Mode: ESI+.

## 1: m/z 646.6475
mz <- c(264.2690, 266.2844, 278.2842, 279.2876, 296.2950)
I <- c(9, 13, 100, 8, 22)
ion <- c("C18H34N+", "C18H36N+", "C19H36N+", NA, "C19H38NO+")
Assignment: Composition C43H84NO2+; not identified further. Class: Sphingolipids. Elutes at 25.3 min.

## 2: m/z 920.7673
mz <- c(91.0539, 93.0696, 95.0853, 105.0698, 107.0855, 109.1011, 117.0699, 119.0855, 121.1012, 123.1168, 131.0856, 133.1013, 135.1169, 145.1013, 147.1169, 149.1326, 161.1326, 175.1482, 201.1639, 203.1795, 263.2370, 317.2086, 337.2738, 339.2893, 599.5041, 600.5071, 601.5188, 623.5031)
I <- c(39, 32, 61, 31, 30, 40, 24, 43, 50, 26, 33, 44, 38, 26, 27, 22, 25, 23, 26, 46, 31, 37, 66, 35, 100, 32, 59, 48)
ion <- c("C7H7+", "C7H9+", "C7H11+", "C8H9+", "C8H11+", "C8H13+", "C9H9+", "C9H11+", "C9H13+", "C9H15+", "C10H11+", "C10H13+", "C10H15+", "C11H13+", "C11H15+", "C11H17+", "C12H17+", "C13H19+", "C15H21+", "C15H23+", "C18H31O+", NA, "C21H37O3+", "C21H39O3+", "C39H67O4+", NA, "C39H69O4+", "C41H67O4+")
Assignment: Level 3: TG 56:8 | C59H98O6 | [M+NH4]+. Only the total of carbons and double bonds is known. Elutes at 26.5 min.

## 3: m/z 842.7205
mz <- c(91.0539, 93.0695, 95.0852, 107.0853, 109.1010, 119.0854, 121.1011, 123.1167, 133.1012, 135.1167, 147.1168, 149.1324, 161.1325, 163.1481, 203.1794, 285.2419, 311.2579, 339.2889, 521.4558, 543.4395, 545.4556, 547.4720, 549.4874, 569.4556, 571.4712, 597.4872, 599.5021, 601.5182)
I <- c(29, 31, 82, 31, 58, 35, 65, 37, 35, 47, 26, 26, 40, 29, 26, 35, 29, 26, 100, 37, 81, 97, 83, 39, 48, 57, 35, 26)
ion <- c("C7H7+", "C7H9+", "C7H11+", "C8H11+", "C8H13+", "C9H11+", "C9H13+", "C9H15+", "C10H13+", "C10H15+", "C11H15+", "C11H17+", "C12H17+", "C12H19+", "C15H23+", "C17H33O3+", "C19H35O3+", "C21H39O3+", "C33H61O4+", "C35H59O4+", "C35H61O4+", "C35H63O4+", "C35H65O4+", "C37H61O4+", "C37H63O4+", "C39H65O4+", "C39H67O4+", "C39H69O4+")
Assignment: [M+NH4]+ of TG 50:5, C53H92O6 (rule-based lipid annotation). Sum composition; the individual chains are not resolved. Elutes at 26.3 min.

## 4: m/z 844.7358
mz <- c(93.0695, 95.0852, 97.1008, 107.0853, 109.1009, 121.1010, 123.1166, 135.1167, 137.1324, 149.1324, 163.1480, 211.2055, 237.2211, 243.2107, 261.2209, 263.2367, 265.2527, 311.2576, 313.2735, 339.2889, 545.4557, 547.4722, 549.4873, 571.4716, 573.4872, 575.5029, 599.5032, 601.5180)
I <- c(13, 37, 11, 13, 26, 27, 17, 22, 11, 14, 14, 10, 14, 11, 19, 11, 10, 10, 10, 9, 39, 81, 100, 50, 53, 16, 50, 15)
ion <- c("C7H9+", "C7H11+", "C7H13+", "C8H11+", "C8H13+", "C9H13+", "C9H15+", "C10H15+", "C10H17+", "C11H17+", "C12H19+", "C14H27O+", "C16H29O+", "C18H27+", "C18H29O+", "C18H31O+", "C18H33O+", "C19H35O3+", "C19H37O3+", "C21H39O3+", "C35H61O4+", "C35H63O4+", "C35H65O4+", "C37H63O4+", "C37H65O4+", "C37H67O4+", "C39H67O4+", "C39H69O4+")
Assignment: Level 3: TG 50:4 | C53H94O6 | [M+NH4]+. Elutes at 26.7 min.

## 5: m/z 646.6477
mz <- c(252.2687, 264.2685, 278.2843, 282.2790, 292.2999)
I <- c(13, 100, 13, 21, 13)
ion <- c("C17H34N+", "C18H34N+", "C19H36N+", "C18H36NO+", "C20H38N+")
Assignment: [M+H-H2O]+ of Cer 18:1;O2/25:0, C43H85NO3 (rule-based lipid annotation). Double-bond positions are not determined. Elutes at 25.5 min.

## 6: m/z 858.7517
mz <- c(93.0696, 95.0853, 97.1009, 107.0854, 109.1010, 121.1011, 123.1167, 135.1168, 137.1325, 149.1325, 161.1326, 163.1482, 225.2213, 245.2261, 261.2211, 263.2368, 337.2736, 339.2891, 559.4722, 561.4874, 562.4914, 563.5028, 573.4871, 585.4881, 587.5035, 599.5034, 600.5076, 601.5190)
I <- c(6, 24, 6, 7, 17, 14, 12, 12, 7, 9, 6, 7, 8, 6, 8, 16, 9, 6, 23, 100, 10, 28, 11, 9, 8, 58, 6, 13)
ion <- c("C7H9+", "C7H11+", "C7H13+", "C8H11+", "C8H13+", "C9H13+", "C9H15+", "C10H15+", "C10H17+", "C11H17+", "C12H17+", "C12H19+", "C15H29O+", "C18H29+", "C18H29O+", "C18H31O+", "C21H37O3+", "C21H39O3+", "C36H63O4+", "C36H65O4+", NA, "C36H67O4+", "C37H65O4+", "C38H65O4+", "C38H67O4+", "C39H67O4+", NA, "C39H69O4+")
Assignment: Lipid: TG 51:4 (C54H96O6, [M+NH4]+). Elutes at 26.9 min.

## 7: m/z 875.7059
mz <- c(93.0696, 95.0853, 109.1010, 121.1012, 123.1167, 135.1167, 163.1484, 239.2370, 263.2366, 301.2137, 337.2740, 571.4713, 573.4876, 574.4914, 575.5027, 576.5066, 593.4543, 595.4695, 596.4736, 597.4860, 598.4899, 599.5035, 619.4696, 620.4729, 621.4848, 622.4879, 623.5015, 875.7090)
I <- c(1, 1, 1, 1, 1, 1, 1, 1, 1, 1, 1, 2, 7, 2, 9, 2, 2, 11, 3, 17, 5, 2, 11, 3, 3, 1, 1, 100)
ion <- c(NA, "C7H11+", "C8H13+", "C9H13+", "C9H15+", "C10H15+", "C12H19+", NA, "C18H31O+", "C18H30NaO2+", NA, NA, NA, NA, NA, NA, NA, NA, NA, NA, NA, NA, "C39H64NaO4+", NA, NA, NA, NA, "C55H96NaO6+ (precursor)")
Assignment: Likely formula C55H96O6 ([M+Na]+, ion C55H96NaO6+). Elutes at 26.7 min.

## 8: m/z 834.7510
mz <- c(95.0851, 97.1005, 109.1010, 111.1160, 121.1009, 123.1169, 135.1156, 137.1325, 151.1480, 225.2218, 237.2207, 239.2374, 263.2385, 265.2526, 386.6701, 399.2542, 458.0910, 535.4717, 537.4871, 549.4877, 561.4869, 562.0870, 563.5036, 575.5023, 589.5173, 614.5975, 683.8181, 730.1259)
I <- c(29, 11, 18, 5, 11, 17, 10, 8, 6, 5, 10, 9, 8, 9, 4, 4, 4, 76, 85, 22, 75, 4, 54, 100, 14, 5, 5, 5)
ion <- c("C7H11+", "C7H13+", "C8H13+", "C8H15+", "C9H13+", "C9H15+", NA, "C10H17+", "C11H19+", "C15H29O+", "C16H29O+", "C16H31O+", NA, "C18H33O+", NA, NA, NA, "C34H63O4+", "C34H65O4+", "C35H65O4+", "C36H65O4+", NA, "C36H67O4+", "C37H67O4+", "C38H69O4+", NA, NA, NA)
Assignment: triacylglycerol; TG 49:2; C52H96O6; [M+NH4]+. Sum composition; the individual chains are not resolved. Elutes at 27.2 min.

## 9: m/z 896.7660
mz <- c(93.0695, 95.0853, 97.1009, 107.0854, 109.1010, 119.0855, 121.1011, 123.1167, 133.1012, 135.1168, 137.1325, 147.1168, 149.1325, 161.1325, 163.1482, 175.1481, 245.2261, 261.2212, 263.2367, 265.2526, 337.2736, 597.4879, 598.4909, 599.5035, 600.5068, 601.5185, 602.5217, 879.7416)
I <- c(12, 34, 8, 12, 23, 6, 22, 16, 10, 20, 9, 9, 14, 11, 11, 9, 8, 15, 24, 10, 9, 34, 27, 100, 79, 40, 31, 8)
ion <- c("C7H9+", "C7H11+", "C7H13+", "C8H11+", "C8H13+", "C9H11+", "C9H13+", "C9H15+", "C10H13+", "C10H15+", "C10H17+", "C11H15+", "C11H17+", "C12H17+", "C12H19+", "C13H19+", "C18H29+", "C18H29O+", "C18H31O+", "C18H33O+", "C21H37O3+", "C39H65O4+", NA, "C39H67O4+", NA, "C39H69O4+", NA, "C57H99O6+ (NH3 lost)")
Assignment: [M+NH4]+ of TG 54:6, C57H98O6 (rule-based lipid annotation). Only the total of carbons and double bonds is known. Elutes at 26.7 min.

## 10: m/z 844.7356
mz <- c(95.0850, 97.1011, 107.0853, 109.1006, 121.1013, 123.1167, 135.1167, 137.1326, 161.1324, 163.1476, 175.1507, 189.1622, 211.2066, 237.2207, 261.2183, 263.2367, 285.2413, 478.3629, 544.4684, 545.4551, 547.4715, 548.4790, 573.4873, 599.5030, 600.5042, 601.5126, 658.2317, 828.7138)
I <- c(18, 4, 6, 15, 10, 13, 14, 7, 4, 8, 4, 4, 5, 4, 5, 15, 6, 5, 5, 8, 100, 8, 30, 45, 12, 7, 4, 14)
ion <- c("C7H11+", "C7H13+", "C8H11+", "C8H13+", "C9H13+", "C9H15+", "C10H15+", "C10H17+", NA, "C12H19+", NA, NA, "C14H27O+", NA, NA, "C18H31O+", "C17H33O3+", NA, NA, "C35H61O4+", "C35H63O4+", NA, "C37H65O4+", "C39H67O4+", NA, NA, NA, NA)
Assignment: triacylglycerol; TG 50:4; C53H94O6; [M+NH4]+. Sum composition; the individual chains are not resolved. Elutes at 26.5 min.

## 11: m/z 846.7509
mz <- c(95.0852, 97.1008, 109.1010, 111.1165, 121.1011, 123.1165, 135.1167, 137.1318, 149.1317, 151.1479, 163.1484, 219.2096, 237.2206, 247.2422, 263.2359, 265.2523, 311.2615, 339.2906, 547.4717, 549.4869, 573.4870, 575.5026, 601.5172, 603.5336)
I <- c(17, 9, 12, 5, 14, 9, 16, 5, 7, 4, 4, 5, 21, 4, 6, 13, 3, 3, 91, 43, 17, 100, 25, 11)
ion <- c("C7H11+", "C7H13+", "C8H13+", "C8H15+", "C9H13+", "C9H15+", "C10H15+", "C10H17+", "C11H17+", NA, NA, "C16H27+", "C16H29O+", "C18H31+", "C18H31O+", "C18H33O+", NA, NA, "C35H63O4+", "C35H65O4+", "C37H65O4+", "C37H67O4+", "C39H69O4+", "C39H71O4+")
Assignment: Lipid: TG 50:3 (C53H96O6, [M+NH4]+). Sum composition; the individual chains are not resolved. Elutes at 26.9 min.

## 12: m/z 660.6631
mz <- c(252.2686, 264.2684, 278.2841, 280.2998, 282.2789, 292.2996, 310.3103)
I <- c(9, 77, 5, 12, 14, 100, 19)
ion <- c("C17H34N+", "C18H34N+", "C19H36N+", "C19H38N+", "C18H36NO+", "C20H38N+", "C20H40NO+")
Assignment: ceramide; Cer 44:1;O2; C44H87NO3; [M+H-H2O]+. Elutes at 25.9 min.

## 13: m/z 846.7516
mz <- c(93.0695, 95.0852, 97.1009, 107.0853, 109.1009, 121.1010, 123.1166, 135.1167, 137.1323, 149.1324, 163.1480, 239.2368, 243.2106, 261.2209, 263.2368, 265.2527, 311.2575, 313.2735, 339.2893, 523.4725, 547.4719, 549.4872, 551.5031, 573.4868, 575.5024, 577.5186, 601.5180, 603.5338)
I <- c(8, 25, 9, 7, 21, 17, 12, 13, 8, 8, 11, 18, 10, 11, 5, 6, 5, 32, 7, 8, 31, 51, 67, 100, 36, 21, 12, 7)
ion <- c("C7H9+", "C7H11+", "C7H13+", "C8H11+", "C8H13+", "C9H13+", "C9H15+", "C10H15+", "C10H17+", "C11H17+", "C12H19+", "C16H31O+", "C18H27+", "C18H29O+", "C18H31O+", "C18H33O+", "C19H35O3+", "C19H37O3+", "C21H39O3+", "C33H63O4+", "C35H63O4+", "C35H65O4+", "C35H67O4+", "C37H65O4+", "C37H67O4+", "C37H69O4+", "C39H69O4+", "C39H71O4+")
Assignment: Lipid: TG 50:3 (C53H96O6, [M+NH4]+). Only the total of carbons and double bonds is known. Elutes at 27.2 min.

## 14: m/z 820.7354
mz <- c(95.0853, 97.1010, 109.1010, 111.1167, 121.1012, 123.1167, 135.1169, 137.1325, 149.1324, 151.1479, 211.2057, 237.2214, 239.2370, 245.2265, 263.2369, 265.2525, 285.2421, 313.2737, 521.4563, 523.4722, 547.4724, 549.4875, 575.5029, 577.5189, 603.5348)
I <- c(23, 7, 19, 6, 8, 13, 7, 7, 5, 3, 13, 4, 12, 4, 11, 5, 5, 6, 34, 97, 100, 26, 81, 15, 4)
ion <- c("C7H11+", "C7H13+", "C8H13+", "C8H15+", "C9H13+", "C9H15+", "C10H15+", "C10H17+", "C11H17+", NA, "C14H27O+", NA, "C16H31O+", NA, "C18H31O+", "C18H33O+", "C17H33O3+", "C19H37O3+", "C33H61O4+", "C33H63O4+", "C35H63O4+", "C35H65O4+", "C37H67O4+", "C37H69O4+", NA)
Assignment: Lipid: TG 48:2 (C51H94O6, [M+NH4]+). Sum composition; the individual chains are not resolved. Elutes at 27.1 min.

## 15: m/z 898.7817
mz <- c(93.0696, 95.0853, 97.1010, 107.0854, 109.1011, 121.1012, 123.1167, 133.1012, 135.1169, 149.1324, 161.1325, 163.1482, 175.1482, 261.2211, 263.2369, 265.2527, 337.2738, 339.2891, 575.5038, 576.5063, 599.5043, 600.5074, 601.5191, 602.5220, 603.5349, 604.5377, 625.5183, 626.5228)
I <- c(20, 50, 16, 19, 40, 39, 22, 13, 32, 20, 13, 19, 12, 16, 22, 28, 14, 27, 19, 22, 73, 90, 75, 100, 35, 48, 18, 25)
ion <- c("C7H9+", "C7H11+", "C7H13+", "C8H11+", "C8H13+", "C9H13+", "C9H15+", "C10H13+", "C10H15+", "C11H17+", "C12H17+", "C12H19+", "C13H19+", "C18H29O+", "C18H31O+", "C18H33O+", "C21H37O3+", "C21H39O3+", "C37H67O4+", NA, "C39H67O4+", "C39H68O4+•", "C39H69O4+", NA, "C39H71O4+", NA, "C41H69O4+", "C41H70O4+•")
Assignment: [M+NH4]+ of TG 54:5, C57H100O6 (rule-based lipid annotation). Only the total of carbons and double bonds is known. Elutes at 27.2 min.

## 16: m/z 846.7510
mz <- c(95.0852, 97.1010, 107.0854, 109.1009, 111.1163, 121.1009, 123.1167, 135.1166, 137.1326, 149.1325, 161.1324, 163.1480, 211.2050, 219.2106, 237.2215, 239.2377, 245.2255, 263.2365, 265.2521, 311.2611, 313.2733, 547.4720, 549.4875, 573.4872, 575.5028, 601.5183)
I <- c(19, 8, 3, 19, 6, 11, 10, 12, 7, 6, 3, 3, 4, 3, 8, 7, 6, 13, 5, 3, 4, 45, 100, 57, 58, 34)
ion <- c("C7H11+", "C7H13+", NA, "C8H13+", "C8H15+", "C9H13+", "C9H15+", "C10H15+", "C10H17+", "C11H17+", NA, NA, NA, NA, "C16H29O+", "C16H31O+", "C18H29+", "C18H31O+", "C18H33O+", NA, "C19H37O3+", "C35H63O4+", "C35H65O4+", "C37H65O4+", "C37H67O4+", "C39H69O4+")
Assignment: Level 3: TG 50:3 | C53H96O6 | [M+NH4]+. Only the total of carbons and double bonds is known. Elutes at 27.1 min.

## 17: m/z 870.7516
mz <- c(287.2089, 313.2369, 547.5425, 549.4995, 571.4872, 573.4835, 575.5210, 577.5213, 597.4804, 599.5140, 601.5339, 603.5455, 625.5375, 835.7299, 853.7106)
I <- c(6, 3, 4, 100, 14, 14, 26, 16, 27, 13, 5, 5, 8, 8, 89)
ion <- c(NA, NA, NA, "C39H65O+", NA, NA, "C34H71O6+", NA, NA, NA, NA, NA, "C38H73O6+", NA, NA)
Assignment: Best ion formula, uncertain: C55H100NO6+. Elutes at 26.9 min.

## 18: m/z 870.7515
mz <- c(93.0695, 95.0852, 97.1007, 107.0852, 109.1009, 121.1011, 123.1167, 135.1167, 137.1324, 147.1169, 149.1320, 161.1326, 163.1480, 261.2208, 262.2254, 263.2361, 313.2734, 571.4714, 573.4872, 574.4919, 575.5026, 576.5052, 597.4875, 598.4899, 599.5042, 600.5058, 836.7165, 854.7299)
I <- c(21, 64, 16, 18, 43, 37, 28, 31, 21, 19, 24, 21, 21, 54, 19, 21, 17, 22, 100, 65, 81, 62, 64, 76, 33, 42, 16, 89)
ion <- c("C7H9+", "C7H11+", "C7H13+", "C8H11+", "C8H13+", "C9H13+", "C9H15+", "C10H15+", "C10H17+", "C11H15+", "C11H17+", "C12H17+", "C12H19+", "C18H29O+", NA, "C18H31O+", "C19H37O3+", "C37H63O4+", "C37H65O4+", "C37H66O4+•", "C37H67O4+", NA, "C39H65O4+", NA, "C39H67O4+", NA, NA, "C55H98O6+•")
Assignment: Level 3: TG 52:5 | C55H96O6 | [M+NH4]+. Sum composition; the individual chains are not resolved. Elutes at 26.7 min.

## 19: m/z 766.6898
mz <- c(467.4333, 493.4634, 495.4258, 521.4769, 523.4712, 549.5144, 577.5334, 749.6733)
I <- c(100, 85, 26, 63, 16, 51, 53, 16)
ion <- c(NA, "C32H61O3+", NA, NA, "C33H63O4+", NA, NA, NA)
Assignment: Composition C47H92NO6+; not identified further. Class: Glycerolipids. Elutes at 26.4 min.

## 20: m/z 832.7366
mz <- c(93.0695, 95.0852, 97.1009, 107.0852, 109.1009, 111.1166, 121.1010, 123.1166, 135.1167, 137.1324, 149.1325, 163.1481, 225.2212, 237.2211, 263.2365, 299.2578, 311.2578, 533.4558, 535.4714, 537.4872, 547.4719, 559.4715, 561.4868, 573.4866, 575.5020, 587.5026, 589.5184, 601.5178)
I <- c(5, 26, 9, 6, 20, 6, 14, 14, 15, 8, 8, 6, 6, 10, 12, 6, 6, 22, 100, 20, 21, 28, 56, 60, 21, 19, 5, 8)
ion <- c("C7H9+", "C7H11+", "C7H13+", "C8H11+", "C8H13+", "C8H15+", "C9H13+", "C9H15+", "C10H15+", "C10H17+", "C11H17+", "C12H19+", "C15H29O+", "C16H29O+", "C18H31O+", "C18H35O3+", "C19H35O3+", "C34H61O4+", "C34H63O4+", "C34H65O4+", "C35H63O4+", "C36H63O4+", "C36H65O4+", "C37H65O4+", "C37H67O4+", "C38H67O4+", "C38H69O4+", "C39H69O4+")
Assignment: triacylglycerol; TG 49:3; C52H94O6; [M+NH4]+. Only the total of carbons and double bonds is known. Elutes at 26.8 min.

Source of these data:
Organism: Homo sapiens
Acquired on: LTQ Velos ETD
Study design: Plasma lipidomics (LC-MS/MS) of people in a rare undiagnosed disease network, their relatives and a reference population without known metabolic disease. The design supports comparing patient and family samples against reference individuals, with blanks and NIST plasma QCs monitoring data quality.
Method: LC-MS/MS lipidomics positive mode
Material: blood plasma
Clinical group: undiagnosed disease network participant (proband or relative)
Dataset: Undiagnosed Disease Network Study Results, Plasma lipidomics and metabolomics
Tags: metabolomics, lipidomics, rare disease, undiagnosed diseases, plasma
